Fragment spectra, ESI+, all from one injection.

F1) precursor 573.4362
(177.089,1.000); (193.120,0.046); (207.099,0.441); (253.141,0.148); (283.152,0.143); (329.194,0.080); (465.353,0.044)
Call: No annotation. Retention time: 8.2 min.

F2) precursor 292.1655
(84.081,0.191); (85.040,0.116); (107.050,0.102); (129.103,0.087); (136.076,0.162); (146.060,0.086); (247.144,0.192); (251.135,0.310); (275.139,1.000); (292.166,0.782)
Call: Composition C15H22N3O3+; not identified further. Retention time: 8.3 min.
Annotated peaks: 84.081 = C5H10N+; 85.040 = C3H5N2O+; 107.050 = C7H7O+ loss of C8H15N3O2; 129.103 = C6H13N2O+ loss of C9H9NO2; 136.076 = C8H10NO+ loss of C7H12N2O2; 146.060 = C9H8NO+ loss of C6H14N2O2; 247.144 = C14H19N2O2+ loss of CH3NO; 275.139 = C15H19N2O3+ loss of NH3; 292.166 = C15H22N3O3+ (precursor)

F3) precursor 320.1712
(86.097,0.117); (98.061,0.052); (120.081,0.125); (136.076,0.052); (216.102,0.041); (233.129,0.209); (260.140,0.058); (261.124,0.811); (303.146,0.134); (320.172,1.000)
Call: Ion C15H22N5O3+, likely [M+H]+ of C15H21N5O3; structure open. Retention time: 8.4 min.
Annotated peaks: 86.097 = C5H12N+; 98.061 = C5H8NO+; 120.081 = C8H10N+; 136.076 = C8H10NO+ loss of C7H12N4O2; 216.102 = C13H14NO2+ loss of C2H8N4O; 233.129 = C13H17N2O2+ loss of C2H5N3O; 260.140 = C14H18N3O2+ loss of CH4N2O; 261.124 = C14H17N2O3+ loss of CH5N3; 303.146 = C15H19N4O3+ loss of NH3; 320.172 = C15H22N5O3+ (precursor)
Ranked candidates for C15H21N5O3 [M+H]+: N=C(N)NCCCC1NC(=O)C(Cc2ccc(O)cc2)NC1=O, p=0.45; something else, p=0.55

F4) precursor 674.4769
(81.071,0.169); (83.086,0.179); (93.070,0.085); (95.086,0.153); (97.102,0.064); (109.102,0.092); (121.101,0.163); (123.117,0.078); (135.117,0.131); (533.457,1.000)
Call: Fragments are those of a phosphatidylethanolamine. Mass fits PE 31:2, C36H68NO8P, as [M+H]+. Retention time: 8.7 min.
Annotated peaks: 81.071 = C6H9+; 83.086 = C6H11+; 93.070 = C7H9+; 95.086 = C7H11+; 97.102 = C7H13+; 109.102 = C8H13+; 121.101 = C9H13+; 123.117 = C9H15+; 135.117 = C10H15+; 533.457 = C34H61O4+ loss of C2H8NO4P

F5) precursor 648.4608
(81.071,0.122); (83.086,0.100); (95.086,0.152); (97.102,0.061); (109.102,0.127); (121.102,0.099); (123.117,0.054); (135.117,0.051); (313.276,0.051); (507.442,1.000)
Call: Lipid: PE 29:1 (C34H66NO8P, [M+H]+). Retention time: 8.8 min.
Annotated peaks: 81.071 = C6H9+; 83.086 = C6H11+; 95.086 = C7H11+; 97.102 = C7H13+; 109.102 = C8H13+; 121.102 = C9H13+; 123.117 = C9H15+; 135.117 = C10H15+; 313.276 = C19H37O3+; 507.442 = C32H59O4+ loss of C2H8NO4P

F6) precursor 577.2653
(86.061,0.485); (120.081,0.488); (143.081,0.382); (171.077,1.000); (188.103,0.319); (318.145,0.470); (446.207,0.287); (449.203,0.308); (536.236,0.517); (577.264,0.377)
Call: Composition C26H37N6O9+; not identified further. Retention time: 8.8 min.
Annotated peaks: 86.061 = C4H8NO+; 120.081 = C8H10N+; 143.081 = C6H11N2O2+; 171.077 = C7H11N2O3+; 188.103 = C7H14N3O3+; 318.145 = C16H20N3O4+; 449.203 = C21H29N4O7+ loss of C5H8N2O2; 536.236 = C24H34N5O9+ loss of C2H3N; 577.264 = C26H37N6O9+ (precursor)

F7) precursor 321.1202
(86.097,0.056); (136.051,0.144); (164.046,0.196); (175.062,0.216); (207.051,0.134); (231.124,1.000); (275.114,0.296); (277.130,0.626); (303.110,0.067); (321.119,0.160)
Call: Ion C14H17N4O5+, likely [M+H]+ of C14H16N4O5; structure open. Retention time: 9.0 min.
Annotated peaks: 86.097 = C5H12N+; 136.051 = C6H6N3O+ loss of C8H11NO4; 164.046 = C7H6N3O2+ loss of C7H11NO3; 175.062 = C8H7N4O+ loss of C6H10O4; 207.051 = C8H7N4O3+ loss of C6H10O2; 231.124 = C12H15N4O+ loss of C2H2O4; 275.114 = C13H15N4O3+ loss of CH2O2; 277.130 = C13H17N4O3+ loss of CO2; 303.110 = C14H15N4O4+ loss of H2O; 321.119 = C14H17N4O5+ (precursor)

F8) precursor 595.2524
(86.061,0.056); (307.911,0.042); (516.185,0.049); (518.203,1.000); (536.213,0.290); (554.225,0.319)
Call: Not annotated. Retention time: 9.0 min.

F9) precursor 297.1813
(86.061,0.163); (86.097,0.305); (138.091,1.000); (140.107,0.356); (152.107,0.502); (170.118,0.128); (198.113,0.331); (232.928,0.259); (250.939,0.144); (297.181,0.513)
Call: Composition C15H25N2O4+; not identified further. Retention time: 9.1 min.
Annotated peaks: 86.061 = C4H8NO+; 86.097 = C5H12N+; 138.091 = C8H12NO+ loss of C7H13NO3; 140.107 = C8H14NO+ loss of C7H11NO3; 152.107 = C9H14NO+ loss of C6H11NO3; 170.118 = C9H16NO2+ loss of C6H9NO2; 198.113 = C10H16NO3+ loss of C5H9NO; 297.181 = C15H25N2O4+ (precursor)

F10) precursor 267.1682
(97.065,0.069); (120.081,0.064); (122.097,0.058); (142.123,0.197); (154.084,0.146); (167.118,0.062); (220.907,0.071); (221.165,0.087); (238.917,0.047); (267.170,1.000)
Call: Ion C12H24N2NaO3+, likely [M+Na]+ of C12H24N2O3; structure open. Likely class: Carboxylic acids and derivatives. This ion alone may not settle the call. Retention time: 9.6 min.
Annotated peaks: 97.065 = C6H9O+ loss of C6H15N2NaO2; 120.081 = C8H10N+ loss of C4H14NNaO3; 122.097 = C8H12N+ loss of C4H12NNaO3; 142.123 = C8H16NO+ loss of C4H8NNaO2; 154.084 = C6H13NNaO2+ loss of C6H11NO; 167.118 = C9H15N2O+ loss of C3H9NaO2; 267.170 = C12H24N2NaO3+ (precursor)

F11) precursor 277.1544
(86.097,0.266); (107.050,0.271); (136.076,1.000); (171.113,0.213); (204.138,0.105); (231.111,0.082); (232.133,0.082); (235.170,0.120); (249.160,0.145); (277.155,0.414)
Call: C15H20N2O3, [M+H]+: Cyclo(Tyr-Leu) or an isomer (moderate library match). CC(C)CC1NC(=O)C(Cc2ccc(O)cc2)NC1=O. Retention time: 10.4 min.
Annotated peaks: 86.097 = C5H12N+ loss of C10H9NO3; 107.050 = C7H7O+ loss of C8H14N2O2; 136.076 = C8H10NO+ loss of C7H11NO2; 171.113 = C8H15N2O2+ loss of C7H6O; 204.138 = C13H18NO+ loss of C2H3NO2; 232.133 = C14H18NO2+ loss of CH3NO; 249.160 = C14H21N2O2+ loss of CO; 277.155 = C15H21N2O3+ (precursor)

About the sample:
Species: Alteromonas
MS platform: Q Exactive
Medium: iron-supplemented medium
Genotype: wild type
Extract: PPL SPE, not acidified
Data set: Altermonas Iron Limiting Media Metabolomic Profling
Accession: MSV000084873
